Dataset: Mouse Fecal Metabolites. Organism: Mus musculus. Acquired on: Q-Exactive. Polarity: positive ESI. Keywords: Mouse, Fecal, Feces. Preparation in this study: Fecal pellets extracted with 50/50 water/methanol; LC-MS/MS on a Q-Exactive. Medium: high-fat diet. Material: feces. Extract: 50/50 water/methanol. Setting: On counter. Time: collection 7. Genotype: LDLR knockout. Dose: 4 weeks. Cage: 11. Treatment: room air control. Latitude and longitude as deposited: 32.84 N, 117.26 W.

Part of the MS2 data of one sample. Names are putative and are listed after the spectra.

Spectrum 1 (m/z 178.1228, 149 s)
58.0656 / 217 (C3H8N+) | 59.0738 / 15 | 88.0215 / 70 | 91.0541 / 107 (C7H7+) | 105.0710 / 12 | 119.0492 / 479 (C8H7O+) | 119.0869 / 10 | 120.0525 / 49 | 120.0818 / 21 (C8H10N+) | 121.0661 / 15 | 133.1023 / 12 | 147.0456 / 11 | 155.9769 / 44 | 172.9524 / 51 | 174.9870 / 13 | 178.1227 / 999 (precursor)
Spectrum 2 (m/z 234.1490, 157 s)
173.0835 / 35 | 176.1068 / 21 | 186.0913 / 26 | 188.1071 / 83 (C12H14NO+) | 201.1150 / 754 (C13H15NO+•) | 202.1185 / 131 | 216.1382 / 999 (C14H18NO+) | 217.1414 / 193 | 234.1485 / 131 (precursor)
Spectrum 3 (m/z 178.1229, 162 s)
58.0655 / 192 (C3H8N+) | 59.0737 / 15 | 88.0215 / 57 | 91.0541 / 121 (C7H7+) | 107.0863 / 12 | 119.0492 / 503 (C8H7O+) | 119.0868 / 11 | 120.0459 / 11 | 120.0541 / 47 | 121.0654 / 11 | 133.1024 / 14 | 151.1136 / 25 | 155.9766 / 36 | 170.1144 / 10 | 172.9546 / 42 | 174.9854 / 21 | 178.1227 / 999 (precursor)
Spectrum 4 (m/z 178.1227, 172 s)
58.0655 / 231 (C3H8N+) | 59.0495 / 49 (C3H7O+) | 59.0737 / 13 | 88.0215 / 52 | 91.0542 / 117 (C7H7+) | 119.0493 / 478 (C8H7O+) | 120.0460 / 12 | 120.0526 / 53 | 120.0824 / 36 | 121.0664 / 28 | 121.0893 / 12 | 138.0934 / 43 | 155.9746 / 46 | 162.0926 / 15 | 168.0381 / 11 | 172.9547 / 29 | 174.9865 / 13 | 178.1226 / 999 (precursor)
Spectrum 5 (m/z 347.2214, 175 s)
81.0700 / 227 (C6H9+) | 107.0855 / 231 (C8H11+) | 131.0856 / 167 (C10H11+) | 133.1012 / 171 (C10H13+) | 145.1012 / 303 (C11H13+) | 147.1169 / 262 (C11H15+) | 157.1010 / 190 (C12H13+) | 159.1167 / 475 (C12H15+) | 161.1324 / 246 (C12H17+) | 173.1325 / 187 (C13H17+) | 251.1789 / 192 (C19H23+) | 253.1946 / 175 | 265.1944 / 276 (C20H25+) | 311.1994 / 762 (C21H27O2+) | 312.2029 / 186 | 329.2103 / 999 (C21H29O3+) | 330.2137 / 261 | 347.2213 / 270 (precursor)
Spectrum 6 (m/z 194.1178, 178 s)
58.0656 / 149 (C3H8N+) | 81.0706 / 22 (C6H9+) | 84.0816 / 12 | 89.0604 / 22 | 93.0704 / 29 (C7H9+) | 102.9489 / 11 | 107.0502 / 21 (C7H7O+) | 113.9648 / 15 | 121.0663 / 15 | 135.0442 / 517 (C8H7O2+) | 135.1176 / 12 | 136.0494 / 46 | 149.0616 / 18 | 149.0978 / 13 | 149.9631 / 35 | 172.9795 / 20 | 177.1294 / 14 | 194.1178 / 999 (precursor)
Spectrum 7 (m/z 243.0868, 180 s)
56.9656 / 26 | 69.0707 / 9 | 70.0658 / 21 | 84.0817 / 8 | 86.0972 / 31 | 91.0548 / 9 | 110.0725 / 6 | 113.9649 / 6 | 172.0869 / 151 (C10H10N3+) | 173.0922 / 14 | 174.1049 / 9 | 186.0533 / 7 | 200.0849 / 31 | 216.0766 / 133 (C11H10N3O2+) | 217.0828 / 12 | 217.1545 / 7 | 218.0945 / 7 | 243.0872 / 999 (precursor)
Spectrum 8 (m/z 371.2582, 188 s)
93.0699 / 56 (C7H9+) | 95.0856 / 81 (C7H11+) | 119.0870 / 57 | 121.1026 / 53 | 126.0237 / 67 | 145.1014 / 190 (C11H13+) | 159.1167 / 234 (C12H15+) | 191.1067 / 103 (C12H15O2+) | 201.1640 / 202 (C15H21+) | 205.1257 / 68 | 219.1745 / 66 (C15H23O+) | 247.1448 / 56 | 247.1690 / 999 (C16H23O2+) | 248.1726 / 137 | 335.2371 / 58 (C24H31O+) | 353.2474 / 166 (C24H33O2+) | 354.2504 / 57 | 371.2582 / 145 (precursor)
Spectrum 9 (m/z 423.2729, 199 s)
81.0707 / 258 | 93.0709 / 239 (C7H9+) | 95.0855 / 418 (C7H11+) | 107.0868 / 304 | 126.0235 / 241 | 145.1014 / 296 (C11H13+) | 147.1190 / 260 | 159.1188 / 320 | 305.2252 / 408 (C23H29+) | 323.2357 / 559 (C23H31O+) | 333.2265 / 259 (C17H33O6+) | 341.2476 / 355 (C23H33O2+) | 351.2317 / 902 (C24H31O2+) | 352.2350 / 375 | 369.2422 / 999 (C24H33O3+) | 370.2525 / 301 | 387.2516 / 502 (C24H35O4+) | 405.2649 / 287 (C24H37O5+)
Spectrum 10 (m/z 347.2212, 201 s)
81.0708 / 382 (C6H9+) | 95.0854 / 471 (C7H11+) | 107.0855 / 618 (C8H11+) | 109.1012 / 503 (C8H13+) | 126.0218 / 459 | 145.1032 / 381 | 147.1171 / 777 (C11H15+) | 148.0776 / 409 | 159.1187 / 399 | 203.1092 / 385 | 254.2061 / 422 | 267.1750 / 762 (C19H23O+) | 285.1891 / 393 | 311.1997 / 584 (C21H27O2+) | 329.2108 / 999 (C21H29O3+) | 330.2190 / 409 (C21H30O3+•) | 331.1950 / 425 | 347.2261 / 366
Spectrum 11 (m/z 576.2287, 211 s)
126.0220 / 999 (C2H8NO3S+) | 147.1169 / 121 (C11H15+) | 157.1013 / 144 (C12H13+) | 159.1168 / 219 (C12H15+) | 199.1485 / 114 (C15H19+) | 208.0642 / 180 (C7H14NO4S+) | 211.1486 / 135 (C16H19+) | 227.1424 / 126 (C16H19O+) | 335.2365 / 393 (C24H31O+) | 336.2395 / 121 | 337.2521 / 236 (C24H33O+) | 353.2469 / 391 (C24H33O2+) | 354.2524 / 139 | 452.3162 / 194 | 460.2513 / 198 (C22H38NO9+) | 462.2683 / 298 (C22H40NO9+) | 478.2625 / 448 (C26H40NO5S+) | 479.2766 / 153
Spectrum 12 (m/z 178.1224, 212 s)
58.0656 / 169 (C3H8N+) | 59.0737 / 13 | 88.0216 / 110 | 91.0552 / 124 (C7H7+) | 95.0862 / 11 | 105.0707 / 16 | 109.1022 / 12 | 119.0493 / 453 (C8H7O+) | 119.0862 / 17 | 120.0534 / 20 | 121.0660 / 11 | 136.0784 / 13 | 137.0842 / 11 | 147.0456 / 20 | 155.9752 / 87 | 161.0614 / 12 | 172.9557 / 13 | 178.1227 / 999 (precursor)

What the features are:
1 (178.1228): The ion is C11H16NO+.
Ranked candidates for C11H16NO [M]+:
- (3-formylphenyl)methyl-trimethylazanium, C[N+](C)(C)Cc1cccc(C=O)c1, p=0.28
- (2-formylphenyl)methyl-trimethylazanium, C[N+](C)(C)Cc1ccccc1C=O, p=0.27
- trimethyl(phenacyl)azanium, C[N+](C)(C)CC(=O)c1ccccc1, p=0.16
- (4-formylphenyl)methyl-trimethylazanium, C[N+](C)(C)Cc1ccc(C=O)cc1, p=0.04
- not listed, p=0.25
2 (234.1490): The ion is C14H20NO2+.
3 (178.1229): The ion is C11H16NO+.
Ranked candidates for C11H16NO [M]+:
- (3-formylphenyl)methyl-trimethylazanium, C[N+](C)(C)Cc1cccc(C=O)c1, p=0.28
- (2-formylphenyl)methyl-trimethylazanium, C[N+](C)(C)Cc1ccccc1C=O, p=0.27
- trimethyl(phenacyl)azanium, C[N+](C)(C)CC(=O)c1ccccc1, p=0.16
- (4-formylphenyl)methyl-trimethylazanium, C[N+](C)(C)Cc1ccc(C=O)cc1, p=0.04
- not listed, p=0.25
4 (178.1227): The ion is C11H16NO+.
Ranked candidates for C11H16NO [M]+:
- (3-formylphenyl)methyl-trimethylazanium, C[N+](C)(C)Cc1cccc(C=O)c1, p=0.28
- (2-formylphenyl)methyl-trimethylazanium, C[N+](C)(C)Cc1ccccc1C=O, p=0.27
- trimethyl(phenacyl)azanium, C[N+](C)(C)CC(=O)c1ccccc1, p=0.16
- (4-formylphenyl)methyl-trimethylazanium, C[N+](C)(C)Cc1ccc(C=O)cc1, p=0.04
- not listed, p=0.25
5 (347.2214): Level 3: related to the [M+H]+ ion of Digitoxigenin, CC12CCC(O)CC1CCC1C2CCC2(C)C(C3=CC(=O)OC3)CCC12O, with -C2H4 (-28.0313 Da). So [M+H]+ of C21H30O4. Treat the relationship as a lead only.
6 (194.1178): The ion is C11H16NO2+.
Ranked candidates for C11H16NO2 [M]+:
- (4-carboxyphenyl)methyl-trimethylazanium, C[N+](C)(C)Cc1ccc(C(=O)O)cc1, p=0.30
- not listed, p=0.70
7 (243.0868): C12H10N4O2, [M+H]+: lumichrome or an isomer (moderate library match). c12nc3cc(C)c(C)cc3nc1nc(O)nc2O
8 (371.2582): The ion is C24H35O3+.
9 (423.2729): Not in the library, but it fragments like 3a-7,12-diketo-cholanic-acid (CC(CCC(=O)O)C1CCC2C3C(=O)CC4CC(O)CCC4(C)C3CC(=O)C12C) offset by +18.0106 = +H2O. Ion formula C24H39O6+. Treat the relationship as a lead only.
10 (347.2212): The ion is C21H31O4+.
Ranked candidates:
- Tetrahydrocortisone, CC12CCC(O)CC1CCC1C2C(=O)CC2(C)C1CCC2(O)C(=O)CO as [M+H-H2O]+, p=0.30
- CC12CCC(O)CC1=CCC1C2CCC2(C)C1CC1OC12C(=O)CO as [M+H]+, p=0.12
- CC12CCC(O)CC1=CCC1C2CCC2(C)C3C4COC12OC3CO4 as [M+H]+, p=0.03
- CC12CCC3C(C1CCC2=O)C1(CC2CC(=O)CCC23C)OCCO1 as [M+H]+, p=0.03
- not listed, p=0.52
11 (576.2287): The ion is C26H42NO9S2+.
12 (178.1224): The ion is C11H16NO+.
Ranked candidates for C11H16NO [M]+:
- (3-formylphenyl)methyl-trimethylazanium, C[N+](C)(C)Cc1cccc(C=O)c1, p=0.28
- (2-formylphenyl)methyl-trimethylazanium, C[N+](C)(C)Cc1ccccc1C=O, p=0.27
- trimethyl(phenacyl)azanium, C[N+](C)(C)CC(=O)c1ccccc1, p=0.16
- (4-formylphenyl)methyl-trimethylazanium, C[N+](C)(C)Cc1ccc(C=O)cc1, p=0.04
- not listed, p=0.25
